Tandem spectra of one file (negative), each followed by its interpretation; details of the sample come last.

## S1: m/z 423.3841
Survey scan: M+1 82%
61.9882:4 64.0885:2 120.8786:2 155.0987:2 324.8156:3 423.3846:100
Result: Unknown. Retention 4.9 min. Energy setting: 30.

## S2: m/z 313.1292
59.0137:100[C2H3O2-] 91.0225:65 113.0614:19[C6H9O2-] 143.0720:24[C7H11O3-] 231.0899:27 267.2354:18 313.1281:25[precursor]
Result: Composition C15H21O7-; not identified further. This ion alone may not settle the call. Retention 4.8 min. Energy setting: 30.

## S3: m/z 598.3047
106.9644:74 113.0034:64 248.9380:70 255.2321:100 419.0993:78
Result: No confident match or formula. Retention 4.9 min. Energy setting: 30.

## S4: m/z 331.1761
50.9671:6 57.0346:7[C3H5O-] 59.0138:100[C2H3O2-] 87.0086:12[C3H3O3-] 99.0455:8[C5H7O2-] 271.1195:16[C13H19O6- (loss of C3H8O)] 320.9555:7 331.1764:16[precursor]
Result: Composition C16H27O7-; not identified further. Retention 4.8 min. Energy setting: 30.

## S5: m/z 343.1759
59.0137:100[C2H3O2-] 87.0093:27[C3H3O3-] 168.2125:23 242.0177:22
Result: Composition C17H27O7-; not identified further. Retention 4.8 min. Energy setting: 30.

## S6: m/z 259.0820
54.0182:15 57.0346:33[C3H5O-] 59.0137:51[C2H3O2-] 87.0087:100[C3H3O3-] 98.1011:16 99.0453:32[C5H7O2-] 113.0608:21[C6H9O2-] 127.0401:26[C6H7O3-] 139.1329:14 143.0726:16 179.1854:18 259.0829:47[precursor]
Result: Composition C11H15O7-; not identified further. Retention 4.8 min. Energy setting: 30.

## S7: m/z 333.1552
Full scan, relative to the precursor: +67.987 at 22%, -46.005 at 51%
57.0347:46[C3H5O-] 59.0139:100[C2H3O2-] 61.9880:22 87.0089:51[C3H3O3-] 95.0500:32[C6H7O-] 97.0659:30[C6H9O-] 110.0226:20 113.0607:35[C6H9O2-] 143.0711:30[C7H11O3-] 198.9574:25 218.8485:19 273.1345:22[C13H21O6- (loss of C2H4O2)] 333.1553:57[precursor]
Result: Composition C15H25O8-; not identified further. Retention 4.9 min. Energy setting: 30.

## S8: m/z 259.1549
59.0139:61[C2H3O2-] 87.0085:100[C3H3O3-] 99.0457:15[C5H7O2-] 100.9559:17 111.0819:16[C7H11O-] 143.0713:20[C7H11O3-] 259.1559:58[precursor]
Result: Composition C13H23O5-; not identified further. Retention 4.8 min. Energy setting: 30.

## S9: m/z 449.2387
57.9519:35 59.0139:100[C2H3O2-] 87.0087:45[C3H3O3-] 87.9247:31 93.0921:26 136.1385:34
Result: Composition C21H37O10-; not identified further. This ion alone may not settle the call. Retention 4.9 min. Energy setting: 30.

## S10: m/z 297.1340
59.0138:100[C2H3O2-] 147.8762:64 215.0934:92[C10H15O5- (loss of C5H6O)]
Result: Composition C15H21O6-; not identified further. Retention 4.8 min. Energy setting: 30.

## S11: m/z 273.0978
59.0104:14 59.0137:86[C2H3O2-] 87.0086:100[C3H3O3-] 99.0448:18[C5H7O2-] 113.0612:22[C6H9O2-] 169.0875:29[C9H13O3-] 213.0762:97[C10H13O5- (loss of C2H4O2)] 235.0609:15 240.8702:24 273.0984:76[precursor]
Result: Composition C12H17O7-; not identified further. Retention 4.9 min. Energy setting: 30.

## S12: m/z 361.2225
57.0347:20[C3H5O-] 59.0138:100[C2H3O2-] 59.9351:12 109.0890:11 113.0612:16[C6H9O2-]
Result: Composition C18H33O7-; not identified further. Retention 4.9 min. Energy setting: 30.

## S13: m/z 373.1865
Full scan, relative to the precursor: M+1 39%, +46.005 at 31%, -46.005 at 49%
54.0234:15 59.0136:100[C2H3O2-] 87.0088:39[C3H3O3-] 99.0454:16[C5H7O2-] 113.0607:36[C6H9O2-] 143.0711:19[C7H11O3-] 313.1669:20 373.1813:25
Result: Composition C18H29O8-; not identified further. Retention 4.9 min. Energy setting: 30.

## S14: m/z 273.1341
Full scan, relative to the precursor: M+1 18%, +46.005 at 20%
57.0348:28[C3H5O-] 59.0139:100[C2H3O2-] 87.0085:71[C3H3O3-] 169.0880:23[C9H13O3-] 213.0777:71[C10H13O5- (loss of C3H8O)] 214.0816:16 273.1353:87[precursor]
Result: Composition C13H21O6-; not identified further. Retention 4.8 min. Energy setting: 30.

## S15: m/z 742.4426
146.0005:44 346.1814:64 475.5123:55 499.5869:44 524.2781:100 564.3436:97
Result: No confident match or formula. Retention 4.8 min. Energy setting: 30.

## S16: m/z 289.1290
57.0344:10[C3H5O-] 59.0138:100[C2H3O2-] 60.0174:11 87.0088:13[C3H3O3-] 113.0602:10[C6H9O2-] 204.9755:11 211.0979:11[C11H15O4- (loss of C2H6O3)] 223.8506:8 238.9043:8 287.1843:8 289.1300:17[precursor]
Result: Composition C13H21O7-; not identified further. Retention 4.8 min. Energy setting: 30.

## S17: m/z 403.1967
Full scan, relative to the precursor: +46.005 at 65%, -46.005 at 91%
57.0344:25[C3H5O-] 59.0138:100[C2H3O2-] 87.0092:29[C3H3O3-] 97.0663:19[C6H9O-] 99.0455:20[C5H7O2-] 113.0613:36[C6H9O2-] 403.1964:41[precursor]
Result: Composition C19H31O9-; not identified further. Retention 4.9 min. Energy setting: 30.

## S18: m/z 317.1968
57.0347:33[C3H5O-] 59.0138:100[C2H3O2-] 87.0087:56[C3H3O3-] 99.0454:59[C5H7O2-] 113.0609:20[C6H9O2-] 257.1389:24[C13H21O5- (loss of C3H8O)] 317.2001:34[precursor]
Result: Composition C16H29O6-; not identified further. Retention 4.8 min. Energy setting: 30.

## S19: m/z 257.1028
59.0136:78[C2H3O2-] 78.0236:46 87.0088:95[C3H3O3-] 153.0921:96[C9H13O2-] 197.0819:84[C10H13O4- (loss of C2H4O2)] 257.1045:100[precursor]
Result: Composition C12H17O6-; not identified further. Retention 4.8 min. Energy setting: 30.

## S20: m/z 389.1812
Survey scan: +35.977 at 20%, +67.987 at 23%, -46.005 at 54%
57.0347:5[C3H5O-] 59.0138:100[C2H3O2-] 87.0089:7[C3H3O3-] 97.0655:10[C6H9O-] 214.8663:5
Result: Composition C18H29O9-; not identified further. Retention 4.8 min. Energy setting: 30.

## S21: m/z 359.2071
59.0138:100[C2H3O2-] 69.0221:12 87.0093:15[C3H3O3-] 107.1308:10
Result: Composition C18H31O7-; not identified further. Retention 4.8 min. Energy setting: 30.

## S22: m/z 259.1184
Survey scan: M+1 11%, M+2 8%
57.0346:17[C3H5O-] 59.0138:51[C2H3O2-] 73.0293:13[C3H5O2-] 85.0293:4[C4H5O2-] 87.0086:88[C3H3O3-] 87.0449:5[C4H7O2-] 95.0503:6[C6H7O-] 97.0656:8[C6H9O-] 99.0451:24[C5H7O2-] 101.0242:5[C4H5O3-] 111.0815:11[C7H11O-] 113.0608:11[C6H9O2-] 125.0609:4[C7H9O2-] 127.0401:7[C6H7O3-] 127.0765:7[C7H11O2-] 129.0559:4[C6H9O3-] 143.0352:3 143.0711:15[C7H11O3-] 145.0507:5[C6H9O4-] 153.0921:10[C9H13O2-] 155.1080:4[C9H15O2-] 161.0461:3 199.0977:5[C10H15O4- (loss of C2H4O2)] 201.0772:5[C9H13O5- (loss of C3H6O)] 215.0926:7[C10H15O5- (loss of C2H4O)] 241.0729:4 241.1087:6[C12H17O5- (loss of H2O)] 259.1193:100[precursor]
Result: Composition C12H19O6-; not identified further. Retention 4.8 min. Energy setting: 30.

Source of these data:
Sample origin: Caenorhabditis elegans
Mass spectrometer: Thermo Orbitrap ID-X Tribrid
Preparation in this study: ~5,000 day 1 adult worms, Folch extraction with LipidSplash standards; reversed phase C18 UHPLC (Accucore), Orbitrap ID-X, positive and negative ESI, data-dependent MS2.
Method: negative mode lipidomics, C18
Material: whole worms (day 1 adults)
Medium: NGM plates with OP50, 51 mM NaCl
Genotype: osm-8(dr170) mutant
Time: day 1 adult
Study: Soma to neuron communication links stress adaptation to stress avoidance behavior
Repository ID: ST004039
